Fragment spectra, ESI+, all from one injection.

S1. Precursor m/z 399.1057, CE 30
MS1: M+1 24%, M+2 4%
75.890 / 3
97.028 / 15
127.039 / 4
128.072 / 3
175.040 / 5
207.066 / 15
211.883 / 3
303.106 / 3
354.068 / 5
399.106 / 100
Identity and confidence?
Likely formula C16H24O9 ([M+K]+, ion C16H24KO9+). Another ion of the same compound would help confirm this. Observed at 3.8 min.
Fragment ions: m/z 399.106 precursor; m/z 207.066 C11H11O4+; m/z 175.040 C10H7O3+; m/z 127.039 C6H7O3+; m/z 97.028 C5H5O2+

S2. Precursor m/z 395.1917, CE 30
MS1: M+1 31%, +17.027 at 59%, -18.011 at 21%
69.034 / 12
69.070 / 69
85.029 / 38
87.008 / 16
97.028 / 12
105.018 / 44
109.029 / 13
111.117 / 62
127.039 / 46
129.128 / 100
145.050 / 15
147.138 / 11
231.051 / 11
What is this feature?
Likely formula C17H30O10 ([M+H]+, ion C17H31O10+). Class: Fatty Acyls. Observed at 6.6 min.
Fragment ions: m/z 147.138 C8H19O2+; m/z 145.050 C6H9O4+; m/z 129.128 C8H17O+; m/z 127.039 C6H7O3+; m/z 111.117 C8H15+; m/z 109.029 C6H5O2+; m/z 105.018 C3H5O4+; m/z 97.028 C5H5O2+; m/z 87.008 C3H3O3+; m/z 85.029 C4H5O2+; m/z 69.070 C5H9+; m/z 69.034 C4H5O+

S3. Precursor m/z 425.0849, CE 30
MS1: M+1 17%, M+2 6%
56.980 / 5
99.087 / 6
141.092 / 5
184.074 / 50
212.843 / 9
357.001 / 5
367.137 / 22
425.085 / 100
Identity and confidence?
No annotation. Observed at 3.5 min.

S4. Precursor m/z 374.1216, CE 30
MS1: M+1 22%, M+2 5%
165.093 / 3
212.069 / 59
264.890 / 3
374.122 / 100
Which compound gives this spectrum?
Likely formula C14H25NO8 ([M+K]+, ion C14H25KNO8+). Class: Carboxylic acids and derivatives. Another ion of the same compound would help confirm this. Observed at 3.9 min.
Fragment ions: m/z 374.122 precursor; m/z 212.069 C8H15KNO3+

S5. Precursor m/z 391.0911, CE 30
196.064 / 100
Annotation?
Likely formula C16H20N2O7 ([M+K]+, ion C16H20KN2O7+). Class: Carboxylic acids and derivatives. Another ion of the same compound would help confirm this. Observed at 6.5 min.
Fragment ions: m/z 196.064 C12H8N2O+•

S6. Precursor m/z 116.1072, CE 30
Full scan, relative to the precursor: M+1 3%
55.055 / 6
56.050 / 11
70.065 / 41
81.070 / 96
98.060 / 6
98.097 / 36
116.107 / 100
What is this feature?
Composition C6H14NO+; not identified further. Observed at 6.4 min.
Fragment ions: m/z 116.107 precursor; m/z 98.097 C6H12N+ loss of H2O; m/z 81.070 C6H9+ loss of H2O + NH3; m/z 70.065 C4H8N+ loss of C2H6O; m/z 56.050 C3H6N+ loss of C3H8O; m/z 55.055 C4H7+ loss of C2H7NO

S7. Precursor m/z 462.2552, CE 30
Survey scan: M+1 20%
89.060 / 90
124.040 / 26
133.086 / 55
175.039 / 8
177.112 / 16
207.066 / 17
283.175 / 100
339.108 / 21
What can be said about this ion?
Composition C18H40NO12+; not identified further. Class: Organooxygen compounds. Observed at 6.2 min.
Fragment ions: m/z 283.175 C12H27O7+; m/z 207.066 C11H11O4+; m/z 177.112 C8H17O4+; m/z 175.039 C10H7O3+; m/z 133.086 C6H13O3+; m/z 89.060 C4H9O2+

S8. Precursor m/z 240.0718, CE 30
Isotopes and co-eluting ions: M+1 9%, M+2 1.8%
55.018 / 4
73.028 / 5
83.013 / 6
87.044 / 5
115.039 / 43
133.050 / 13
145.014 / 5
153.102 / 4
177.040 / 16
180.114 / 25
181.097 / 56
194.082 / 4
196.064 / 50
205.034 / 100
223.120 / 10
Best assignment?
Likely formula C7H10O8 ([M+NH4]+, ion C7H14NO8+). Observed at 6.6 min.
Fragment ions: m/z 205.034 C7H9O7+ loss of H2O + NH3; m/z 177.040 C6H9O6+ loss of CH5NO2; m/z 145.014 C5H5O5+ loss of C2H9NO3; m/z 133.050 C5H9O4+; m/z 115.039 C5H7O3+; m/z 87.044 C4H7O2+; m/z 83.013 C4H3O2+; m/z 73.028 C3H5O2+; m/z 55.018 C3H3O+

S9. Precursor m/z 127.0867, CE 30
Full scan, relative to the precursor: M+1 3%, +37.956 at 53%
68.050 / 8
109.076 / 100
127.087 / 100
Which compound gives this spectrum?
Likely formula C6H10N2O ([M+H]+, ion C6H11N2O+). Observed at 5.7 min.
Fragment ions: m/z 127.087 precursor; m/z 109.076 C6H9N2+ loss of H2O; m/z 68.050 C4H6N+ loss of C2H5NO

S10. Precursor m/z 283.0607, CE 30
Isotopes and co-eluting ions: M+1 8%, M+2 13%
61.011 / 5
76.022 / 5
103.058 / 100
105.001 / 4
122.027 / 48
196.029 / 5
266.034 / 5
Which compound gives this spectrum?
Likely formula C9H18N2O2S3 ([M+H]+, ion C9H19N2O2S3+). Class: Carboxylic acids and derivatives. Observed at 5.9 min.
Fragment ions: m/z 266.034 C9H16NO2S3+ loss of NH3; m/z 196.029 C6H14NS3+ loss of C3H5NO2; m/z 122.027 C3H8NO2S+; m/z 105.001 C3H5O2S+; m/z 103.058 C5H11S+; m/z 76.022 C2H6NS+; m/z 61.011 C2H5S+
Ranked candidates for C9H18N2O2S3 [M+H]+: CSCCCCNC(=S)SCC(N)C(=O)O 0.44; something else 0.56

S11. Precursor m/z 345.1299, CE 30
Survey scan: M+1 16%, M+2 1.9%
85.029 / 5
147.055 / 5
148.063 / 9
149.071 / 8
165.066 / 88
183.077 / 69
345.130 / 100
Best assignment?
Likely formula C14H20N2O8 ([M+H]+, ion C14H21N2O8+). Observed at 5.6 min.
Fragment ions: m/z 345.130 precursor; m/z 183.077 C8H11N2O3+; m/z 165.066 C8H9N2O2+; m/z 149.071 C8H9N2O+; m/z 148.063 C8H8N2O+•; m/z 147.055 C8H7N2O+; m/z 85.029 C4H5O2+

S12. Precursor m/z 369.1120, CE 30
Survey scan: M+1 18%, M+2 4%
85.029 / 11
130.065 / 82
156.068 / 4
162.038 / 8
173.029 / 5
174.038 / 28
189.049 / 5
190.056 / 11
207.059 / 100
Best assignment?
Composition C16H21N2O6S+; not identified further. Observed at 6.0 min.
Fragment ions: m/z 207.059 C10H11N2OS+; m/z 190.056 C10H10N2S+•; m/z 189.049 C10H9N2S+; m/z 174.038 C10H8NS+; m/z 162.038 C9H8NS+; m/z 130.065 C9H8N+; m/z 85.029 C4H5O2+

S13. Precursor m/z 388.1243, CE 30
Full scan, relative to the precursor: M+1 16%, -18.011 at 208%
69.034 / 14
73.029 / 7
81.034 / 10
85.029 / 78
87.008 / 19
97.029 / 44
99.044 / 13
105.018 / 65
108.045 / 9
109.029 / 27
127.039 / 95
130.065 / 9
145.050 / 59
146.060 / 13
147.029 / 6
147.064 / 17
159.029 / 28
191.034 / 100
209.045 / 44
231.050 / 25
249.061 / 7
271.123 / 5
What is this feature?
Likely formula C16H18O10 ([M+NH4]+, ion C16H22NO10+). Observed at 6.0 min.
Fragment ions: m/z 249.061 C9H13O8+; m/z 231.050 C9H11O7+; m/z 209.045 C10H9O5+; m/z 191.034 C10H7O4+; m/z 159.029 C6H7O5+; m/z 147.029 C5H7O5+; m/z 145.050 C6H9O4+; m/z 127.039 C6H7O3+; m/z 109.029 C6H5O2+; m/z 105.018 C3H5O4+; m/z 99.044 C5H7O2+; m/z 97.029 C5H5O2+; m/z 87.008 C3H3O3+; m/z 85.029 C4H5O2+; m/z 81.034 C5H5O+; m/z 73.029 C3H5O2+; m/z 69.034 C4H5O+
Ranked candidates for C16H18O10 [M+NH4]+: O=C(O)CC(=O)OCC1OC(OC(=O)c2ccccc2)C(O)C(O)C1O (in silico) 0.15; O=Cc1ccccc1OC1OC(COC(=O)CC(=O)O)C(O)C(O)C1O (in silico) 0.03; something else 0.82

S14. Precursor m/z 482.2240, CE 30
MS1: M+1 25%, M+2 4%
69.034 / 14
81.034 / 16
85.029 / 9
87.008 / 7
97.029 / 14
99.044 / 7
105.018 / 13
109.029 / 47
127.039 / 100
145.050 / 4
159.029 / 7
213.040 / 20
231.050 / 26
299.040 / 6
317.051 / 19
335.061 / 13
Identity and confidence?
Likely formula C20H32O12 ([M+NH4]+, ion C20H36NO12+). Observed at 6.4 min.
Fragment ions: m/z 231.050 C9H11O7+; m/z 213.040 C9H9O6+; m/z 159.029 C6H7O5+; m/z 145.050 C6H9O4+; m/z 127.039 C6H7O3+; m/z 109.029 C6H5O2+; m/z 105.018 C3H5O4+; m/z 99.044 C5H7O2+; m/z 97.029 C5H5O2+; m/z 87.008 C3H3O3+; m/z 85.029 C4H5O2+; m/z 81.034 C5H5O+; m/z 69.034 C4H5O+

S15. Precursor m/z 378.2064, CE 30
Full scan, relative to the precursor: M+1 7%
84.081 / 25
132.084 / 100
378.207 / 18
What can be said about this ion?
Likely formula C16H31N3O5S ([M+H]+, ion C16H32N3O5S+). Observed at 6.4 min.
Fragment ions: m/z 378.207 precursor; m/z 132.084 C6H14NS+; m/z 84.081 C5H10N+

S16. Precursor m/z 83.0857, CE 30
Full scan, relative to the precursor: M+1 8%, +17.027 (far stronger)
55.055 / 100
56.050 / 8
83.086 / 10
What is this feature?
Composition C6H11+; not identified further. Observed at 3.3 min.
Fragment ions: m/z 83.086 precursor; m/z 55.055 C4H7+ loss of C2H4

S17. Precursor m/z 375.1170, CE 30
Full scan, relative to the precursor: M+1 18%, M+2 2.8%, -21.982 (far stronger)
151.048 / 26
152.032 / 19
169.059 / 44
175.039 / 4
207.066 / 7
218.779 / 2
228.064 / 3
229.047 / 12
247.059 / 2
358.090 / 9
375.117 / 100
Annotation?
Likely formula C16H20N2O7 ([M+Na]+, ion C16H20N2NaO7+). Class: Carboxylic acids and derivatives. Observed at 6.5 min.
Fragment ions: m/z 375.117 precursor; m/z 358.090 C16H17NNaO7+ loss of NH3; m/z 247.059 C11H12NaO5+; m/z 229.047 C11H10NaO4+; m/z 228.064 C11H11NNaO3+; m/z 207.066 C11H11O4+; m/z 175.039 C10H7O3+; m/z 169.059 C5H10N2NaO3+; m/z 152.032 C5H7NNaO3+; m/z 151.048 C5H8N2NaO2+
Ranked candidates for C16H20N2O7 [M+Na]+: COc1cc(C=CC(=O)NC(CCC(N)=O)C(=O)O)cc(OC)c1O (in silico) 0.20; something else 0.80

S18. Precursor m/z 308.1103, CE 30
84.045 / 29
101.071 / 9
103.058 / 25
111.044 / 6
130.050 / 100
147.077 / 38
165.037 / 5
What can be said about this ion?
Best formula C11H21N3O3S2 as [M+H]+; not identified further. Observed at 5.0 min.
Fragment ions: m/z 165.037 C9H9OS+; m/z 147.077 C5H11N2O3+; m/z 130.050 C5H8NO3+; m/z 111.044 C6H7O2+; m/z 103.058 C5H11S+; m/z 101.071 C4H9N2O+; m/z 84.045 C4H6NO+

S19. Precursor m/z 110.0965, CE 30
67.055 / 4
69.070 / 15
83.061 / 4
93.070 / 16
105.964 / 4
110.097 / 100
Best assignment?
Composition C7H12N+; not identified further. Observed at 6.6 min.
Fragment ions: m/z 110.097 precursor; m/z 93.070 C7H9+ loss of NH3; m/z 69.070 C5H9+ loss of C2H3N; m/z 67.055 C5H7+ loss of C2H5N

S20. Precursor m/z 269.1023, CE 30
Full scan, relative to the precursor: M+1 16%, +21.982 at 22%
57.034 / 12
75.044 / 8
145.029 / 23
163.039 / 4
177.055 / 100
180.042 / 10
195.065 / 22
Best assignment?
Composition C13H17O6+; not identified further. Class: Cinnamic acids and derivatives. Observed at 5.3 min.
Fragment ions: m/z 195.065 C10H11O4+ loss of C3H6O2; m/z 180.042 C9H8O4+•; m/z 177.055 C10H9O3+ loss of C3H8O3; m/z 163.039 C9H7O3+; m/z 145.029 C9H5O2+; m/z 75.044 C3H7O2+; m/z 57.034 C3H5O+

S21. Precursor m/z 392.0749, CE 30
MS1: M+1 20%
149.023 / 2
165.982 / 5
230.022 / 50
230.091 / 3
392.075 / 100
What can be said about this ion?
Likely formula C16H19NO8 ([M+K]+, ion C16H19KNO8+). Another ion of the same compound would help confirm this. Observed at 4.9 min.
Fragment ions: m/z 392.075 precursor; m/z 230.022 C10H9KNO3+; m/z 149.023 C8H5O3+

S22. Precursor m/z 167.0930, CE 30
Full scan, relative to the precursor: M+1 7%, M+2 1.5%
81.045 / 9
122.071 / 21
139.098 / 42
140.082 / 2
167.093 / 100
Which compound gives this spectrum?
Composition C7H11N4O+; not identified further. Observed at 4.7 min.
Fragment ions: m/z 167.093 precursor; m/z 140.082 C6H10N3O+ loss of HCN; m/z 139.098 C6H11N4+ loss of CO; m/z 122.071 C6H8N3+ loss of CH3NO; m/z 81.045 C4H5N2+ loss of C3H6N2O

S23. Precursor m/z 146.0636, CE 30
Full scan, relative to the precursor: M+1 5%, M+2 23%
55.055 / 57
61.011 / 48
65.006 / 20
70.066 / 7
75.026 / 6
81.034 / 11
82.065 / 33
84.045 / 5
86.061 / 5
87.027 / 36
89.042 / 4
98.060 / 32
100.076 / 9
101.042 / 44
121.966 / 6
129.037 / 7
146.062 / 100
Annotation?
No annotation. Observed at 5.4 min.

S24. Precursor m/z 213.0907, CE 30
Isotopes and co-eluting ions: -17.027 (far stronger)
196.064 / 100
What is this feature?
Composition C6H17N2O4S+; not identified further. Observed at 6.2 min.
Fragment ions: m/z 196.064 C6H14NO4S+ loss of NH3
Ranked candidates for C6H13NO4S [M+NH4]+: MES, O=S(=O)(O)CCN1CCOCC1 0.30; something else 0.70

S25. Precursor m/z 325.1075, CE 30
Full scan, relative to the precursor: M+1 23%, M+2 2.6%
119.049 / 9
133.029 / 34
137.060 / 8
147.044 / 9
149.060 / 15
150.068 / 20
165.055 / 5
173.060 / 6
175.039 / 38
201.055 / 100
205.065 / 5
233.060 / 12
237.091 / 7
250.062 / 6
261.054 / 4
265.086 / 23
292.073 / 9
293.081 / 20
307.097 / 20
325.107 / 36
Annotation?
Composition C19H17O5+; not identified further. Observed at 6.6 min.
Fragment ions: m/z 325.107 precursor; m/z 307.097 C19H15O4+ loss of H2O; m/z 293.081 C18H13O4+ loss of CH4O; m/z 265.086 C17H13O3+ loss of C2H4O2; m/z 261.054 C17H9O3+ loss of C2H8O2; m/z 237.091 C16H13O2+ loss of C3H4O3; m/z 233.060 C16H9O2+ loss of C3H8O3; m/z 205.065 C15H9O+; m/z 201.055 C12H9O3+; m/z 175.039 C10H7O3+; m/z 173.060 C11H9O2+; m/z 165.055 C9H9O3+; m/z 150.068 C9H10O2+•; m/z 149.060 C9H9O2+; m/z 147.044 C9H7O2+; m/z 137.060 C8H9O2+; m/z 133.029 C8H5O2+; m/z 119.049 C8H7O+

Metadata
Sample origin: Arabidopsis thaliana
Instrument: Thermo Q Exactive HF hybrid Orbitrap
Sample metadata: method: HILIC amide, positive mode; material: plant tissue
Project: Arabidopsis Nit1 knockout metabolomics
Accession: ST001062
